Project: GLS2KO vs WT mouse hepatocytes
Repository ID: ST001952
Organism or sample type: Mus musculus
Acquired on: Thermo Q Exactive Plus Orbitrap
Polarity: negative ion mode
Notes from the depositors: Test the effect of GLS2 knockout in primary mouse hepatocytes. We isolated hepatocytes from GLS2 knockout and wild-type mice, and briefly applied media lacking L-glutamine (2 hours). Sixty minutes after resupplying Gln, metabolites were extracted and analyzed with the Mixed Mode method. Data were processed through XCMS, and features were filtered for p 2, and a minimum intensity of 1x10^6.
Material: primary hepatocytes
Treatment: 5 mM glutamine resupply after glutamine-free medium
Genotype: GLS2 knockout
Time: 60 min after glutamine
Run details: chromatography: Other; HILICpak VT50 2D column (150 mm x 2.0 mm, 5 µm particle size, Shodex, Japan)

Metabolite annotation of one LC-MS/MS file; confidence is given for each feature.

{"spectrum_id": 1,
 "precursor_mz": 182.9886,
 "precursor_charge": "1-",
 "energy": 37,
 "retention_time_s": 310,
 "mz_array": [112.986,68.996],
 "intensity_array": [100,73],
 "label": ["C2F3O2- loss of CHF3","CF3-"]}
Composition C3HF6O2-; not identified further.

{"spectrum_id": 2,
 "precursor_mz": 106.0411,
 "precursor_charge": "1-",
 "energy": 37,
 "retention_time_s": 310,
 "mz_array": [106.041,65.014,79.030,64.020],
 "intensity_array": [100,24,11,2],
 "label": ["precursor","C3HN2- loss of C2H3N","C4H3N2- loss of HCN","C4H2N- loss of CH2N2"]}
C5H4N3-; most likely C5H5N3 as [M-H]-. No structure assigned.

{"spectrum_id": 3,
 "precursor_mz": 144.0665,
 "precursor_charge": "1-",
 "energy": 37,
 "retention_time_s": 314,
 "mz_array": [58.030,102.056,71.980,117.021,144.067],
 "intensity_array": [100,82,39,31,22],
 "label": ["C2H4NO- loss of C4H6O2","C4H8NO2- loss of C2H2O","","","precursor"]}
C6H10NO3-; most likely C6H11NO3 as [M-H]-. No structure assigned.
Ranked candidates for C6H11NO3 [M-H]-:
- 4-acetamidobutanoate, CC(=O)NCCCC(=O)O 0.31
- 3-acetamidobutanoic acid, CC(=O)NC(C)CC(=O)O 0.12
- 2-acetamidobutanoic acid, CCC(NC(C)=O)C(=O)O 0.06
- other 0.51

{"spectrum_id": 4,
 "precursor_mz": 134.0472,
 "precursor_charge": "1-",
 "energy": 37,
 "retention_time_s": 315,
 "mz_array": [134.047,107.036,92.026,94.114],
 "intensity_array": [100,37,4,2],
 "label": ["precursor","C4H3N4- loss of HCN","C4H2N3- loss of CH2N2",""]}
Composition C5H4N5-; not identified further.

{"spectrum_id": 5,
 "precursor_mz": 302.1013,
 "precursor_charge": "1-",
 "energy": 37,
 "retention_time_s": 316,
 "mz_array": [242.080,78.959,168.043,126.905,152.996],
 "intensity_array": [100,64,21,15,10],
 "label": ["C7H17NO6P- loss of C2H4O2","O3P-","C4H11NO4P-","","C3H6O5P-"]}
Composition C9H21NO8P-; not identified further.
Ranked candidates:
- Glycero-3-phosphocholine, C[N+](C)(C)CCOP(=O)([O-])OCC(O)CO as [M+HCOO]- 0.28
- CN(C)CCOP(=O)(O)OCC(O)CO as [M+CH3COO]- 0.09
- beta-glycerylphosphocholine, C[N+](C)(C)CCOP(=O)([O-])OC(CO)CO as [M+HCOO]- 0.05
- other 0.58

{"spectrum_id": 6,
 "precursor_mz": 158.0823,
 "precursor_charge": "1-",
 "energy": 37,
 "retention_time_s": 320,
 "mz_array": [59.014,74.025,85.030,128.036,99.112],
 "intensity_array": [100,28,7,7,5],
 "label": ["C2H3O2- loss of C5H9NO","C2H4NO2- loss of C5H8O","C4H5O2- loss of C3H7NO","C5H6NO3- loss of C2H6",""]}
C7H12NO3-; most likely C7H13NO3 as [M-H]-. No structure assigned.

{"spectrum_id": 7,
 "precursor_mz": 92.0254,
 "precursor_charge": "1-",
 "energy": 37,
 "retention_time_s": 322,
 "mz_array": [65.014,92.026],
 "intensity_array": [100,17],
 "label": ["C3HN2- loss of HCN","precursor"]}
C4H2N3-; most likely C4H3N3 as [M-H]-. No structure assigned.
Ranked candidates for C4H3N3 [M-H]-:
- 2-(aminomethylidene)propanedinitrile, N#CC(C#N)=CN 0.42
- 1H-pyrazole-3-carbonitrile, N#Cc1cc[nH]n1 0.08
- 1H-pyrazole-4-carbonitrile, N#Cc1cn[nH]c1 0.04
- other 0.46

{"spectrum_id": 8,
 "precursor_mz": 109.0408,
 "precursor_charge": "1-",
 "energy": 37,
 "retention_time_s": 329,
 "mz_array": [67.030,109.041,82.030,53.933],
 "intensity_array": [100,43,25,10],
 "label": ["C3H3N2- loss of C2H2O","precursor","C4H4NO- loss of HCN",""]}
C5H5N2O-; most likely C5H6N2O as [M-H]-. No structure assigned.
Ranked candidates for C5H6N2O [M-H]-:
- 1-Acetylimidazole, CC(=O)n1ccnc1 0.27
- N-(1-cyanoethenyl)acetamide, C=C(C#N)NC(C)=O 0.03
- other 0.70

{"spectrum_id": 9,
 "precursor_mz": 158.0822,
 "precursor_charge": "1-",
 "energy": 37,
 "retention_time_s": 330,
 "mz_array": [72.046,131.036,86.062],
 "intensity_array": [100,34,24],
 "label": ["C3H6NO- loss of C4H6O2","","C4H8NO- loss of C3H4O2"]}
C7H12NO3-; most likely C7H13NO3 as [M-H]-. No structure assigned.

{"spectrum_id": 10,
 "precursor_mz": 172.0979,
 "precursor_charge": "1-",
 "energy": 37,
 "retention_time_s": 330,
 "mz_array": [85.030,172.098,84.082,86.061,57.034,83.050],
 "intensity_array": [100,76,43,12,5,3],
 "label": ["C4H5O2- loss of C4H9NO","precursor","C5H10N- loss of C3H4O3","C4H8NO- loss of C4H6O2","C3H5O-",""]}
C8H14NO3-; most likely C8H15NO3 as [M-H]-. No structure assigned.
Ranked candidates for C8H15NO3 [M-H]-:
- CC(C)(C(=O)O)N1CCOCC1 0.33
- other 0.67

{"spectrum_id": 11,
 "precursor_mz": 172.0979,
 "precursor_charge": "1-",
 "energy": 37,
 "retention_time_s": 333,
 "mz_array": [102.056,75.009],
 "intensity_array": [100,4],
 "label": ["C4H8NO2- loss of C4H6O",""]}
C8H14NO3-; most likely C8H15NO3 as [M-H]-. No structure assigned. Likely class: Carboxylic acids and derivatives.

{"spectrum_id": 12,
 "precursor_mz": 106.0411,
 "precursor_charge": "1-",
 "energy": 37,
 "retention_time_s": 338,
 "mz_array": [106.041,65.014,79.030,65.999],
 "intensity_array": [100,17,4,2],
 "label": ["precursor","C3HN2- loss of C2H3N","C4H3N2- loss of HCN",""]}
C5H4N3-; most likely C5H5N3 as [M-H]-. No structure assigned.

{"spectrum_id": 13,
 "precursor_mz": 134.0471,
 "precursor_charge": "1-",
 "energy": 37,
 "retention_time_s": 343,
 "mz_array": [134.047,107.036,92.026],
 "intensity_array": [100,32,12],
 "label": ["precursor","C4H3N4- loss of HCN","C4H2N3- loss of CH2N2"]}
Composition C5H4N5-; not identified further.

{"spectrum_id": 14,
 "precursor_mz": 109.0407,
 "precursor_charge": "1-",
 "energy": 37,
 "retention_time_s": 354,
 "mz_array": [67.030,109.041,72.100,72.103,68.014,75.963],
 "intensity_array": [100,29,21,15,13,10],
 "label": ["C3H3N2- loss of C2H2O","precursor","","","C3H2NO- loss of C2H3N",""]}
C5H5N2O-; most likely C5H6N2O as [M-H]-. No structure assigned.
Ranked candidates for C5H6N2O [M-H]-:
- 1-Acetylimidazole, CC(=O)n1ccnc1 0.27
- other 0.73

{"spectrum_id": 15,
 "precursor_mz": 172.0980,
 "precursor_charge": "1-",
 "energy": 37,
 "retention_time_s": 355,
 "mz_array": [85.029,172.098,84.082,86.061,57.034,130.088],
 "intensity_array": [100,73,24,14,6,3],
 "label": ["C4H5O2- loss of C4H9NO","precursor","C5H10N- loss of C3H4O3","C4H8NO- loss of C4H6O2","C3H5O-",""]}
C8H14NO3-; most likely C8H15NO3 as [M-H]-. No structure assigned.
Ranked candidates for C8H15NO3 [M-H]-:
- CC(C)(C(=O)O)N1CCOCC1 0.33
- other 0.67

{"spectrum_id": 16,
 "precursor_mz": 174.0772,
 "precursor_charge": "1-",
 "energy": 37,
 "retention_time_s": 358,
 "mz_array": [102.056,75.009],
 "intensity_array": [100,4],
 "label": ["C4H8NO2- loss of C3H4O2","C2H3O3- loss of C5H9NO"]}
C7H12NO4-; most likely C7H13NO4 as [M-H]-. No structure assigned. Likely class: Carboxylic acids and derivatives.

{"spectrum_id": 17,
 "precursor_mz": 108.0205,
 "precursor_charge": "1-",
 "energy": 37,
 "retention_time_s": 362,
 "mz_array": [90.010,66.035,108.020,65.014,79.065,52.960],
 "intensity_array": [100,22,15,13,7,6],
 "label": ["C4N3- loss of H2O","","precursor","C3HN2- loss of HNCO","",""]}
C4H2N3O-; most likely C4H3N3O as [M-H]-. No structure assigned.
Ranked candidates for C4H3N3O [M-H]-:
- 2-[amino(hydroxy)methylidene]propanedinitrile, N#CC(C#N)=C(N)O 0.20
- N#CCC(C#N)=NO (in silico) 0.11
- 2-[(hydroxyamino)methylidene]propanedinitrile, N#CC(C#N)=CNO 0.07
- other 0.62

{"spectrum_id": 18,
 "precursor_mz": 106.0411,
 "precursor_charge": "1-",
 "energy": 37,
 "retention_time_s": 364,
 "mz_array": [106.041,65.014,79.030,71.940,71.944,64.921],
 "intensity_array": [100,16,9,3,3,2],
 "label": ["precursor","C3HN2- loss of C2H3N","C4H3N2- loss of HCN","","",""]}
C5H4N3-; most likely C5H5N3 as [M-H]-. No structure assigned.

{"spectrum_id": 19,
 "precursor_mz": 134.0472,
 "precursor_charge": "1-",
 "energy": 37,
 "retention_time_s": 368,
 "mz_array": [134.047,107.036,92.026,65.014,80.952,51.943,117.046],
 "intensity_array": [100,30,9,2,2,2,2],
 "label": ["precursor","C4H3N4- loss of HCN","C4H2N3- loss of CH2N2","C3HN2- loss of C2H3N3","","",""]}
Composition C5H4N5-; not identified further.

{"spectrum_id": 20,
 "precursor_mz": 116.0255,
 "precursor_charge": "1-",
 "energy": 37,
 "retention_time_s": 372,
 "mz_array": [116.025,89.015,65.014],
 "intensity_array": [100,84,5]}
C6H2N3-; most likely C6H3N3 as [M-H]-. No structure assigned.
Ranked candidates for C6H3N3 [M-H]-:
- prop-1-ene-1,1,3-tricarbonitrile, N#CCC=C(C#N)C#N 0.06
- 1H-pyrrole-3,4-dicarbonitrile, N#Cc1c[nH]cc1C#N 0.03
- 1H-pyrrole-2,3-dicarbonitrile, N#Cc1cc[nH]c1C#N 0.03
- other 0.88

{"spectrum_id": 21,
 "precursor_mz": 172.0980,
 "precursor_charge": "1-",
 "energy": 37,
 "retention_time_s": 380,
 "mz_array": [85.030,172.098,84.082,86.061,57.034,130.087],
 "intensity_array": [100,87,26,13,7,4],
 "label": ["C4H5O2- loss of C4H9NO","precursor","C5H10N- loss of C3H4O3","C4H8NO- loss of C4H6O2","C3H5O-",""]}
C8H14NO3-; most likely C8H15NO3 as [M-H]-. No structure assigned.
Ranked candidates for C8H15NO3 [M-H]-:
- CC(C)(C(=O)O)N1CCOCC1 0.33
- other 0.67

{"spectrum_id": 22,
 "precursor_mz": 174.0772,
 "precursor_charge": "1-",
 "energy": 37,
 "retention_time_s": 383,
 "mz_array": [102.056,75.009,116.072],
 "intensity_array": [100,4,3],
 "label": ["C4H8NO2- loss of C3H4O2","C2H3O3- loss of C5H9NO",""]}
C7H12NO4-; most likely C7H13NO4 as [M-H]-. No structure assigned.

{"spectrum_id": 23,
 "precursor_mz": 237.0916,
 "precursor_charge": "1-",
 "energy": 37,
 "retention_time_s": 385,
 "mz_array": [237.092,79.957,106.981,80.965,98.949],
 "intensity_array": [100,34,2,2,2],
 "label": ["precursor","","C2H3O3S-","HO3S-",""]}
[M-H]- of C8H18N2O4S: 4-(2-Hydroxyethyl)-1-piperazineethanesulfonic acid, O=S(=O)(O)CCN1CCN(CCO)CC1. Likely class: Diazinanes.
Ranked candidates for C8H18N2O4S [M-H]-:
- 4-(2-Hydroxyethyl)-1-piperazineethanesulfonic acid, O=S(=O)(O)CCN1CCN(CCO)CC1 0.93
- other 0.07

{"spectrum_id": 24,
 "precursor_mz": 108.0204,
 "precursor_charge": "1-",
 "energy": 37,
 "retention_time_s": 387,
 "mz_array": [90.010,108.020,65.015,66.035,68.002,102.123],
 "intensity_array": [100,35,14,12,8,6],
 "label": ["C4N3- loss of H2O","precursor","C3HN2- loss of HNCO","","",""]}
C4H2N3O-; most likely C4H3N3O as [M-H]-. No structure assigned.
Ranked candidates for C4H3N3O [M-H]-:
- 2-[amino(hydroxy)methylidene]propanedinitrile, N#CC(C#N)=C(N)O 0.20
- N#CCC(C#N)=NO (in silico) 0.11
- 2-[(hydroxyamino)methylidene]propanedinitrile, N#CC(C#N)=CNO 0.07
- other 0.62

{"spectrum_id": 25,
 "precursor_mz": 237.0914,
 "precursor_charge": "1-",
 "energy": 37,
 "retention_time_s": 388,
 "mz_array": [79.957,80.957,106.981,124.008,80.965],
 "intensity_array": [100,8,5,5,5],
 "label": ["","","C2H3O3S-","C2H6NO3S- taurine","HO3S-"]}
[M-H]- of C8H18N2O4S: 4-(2-Hydroxyethyl)-1-piperazineethanesulfonic acid, O=S(=O)(O)CCN1CCN(CCO)CC1. Likely class: Diazinanes.
Ranked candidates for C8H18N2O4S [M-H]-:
- 4-(2-Hydroxyethyl)-1-piperazineethanesulfonic acid, O=S(=O)(O)CCN1CCN(CCO)CC1 0.94
- other 0.06
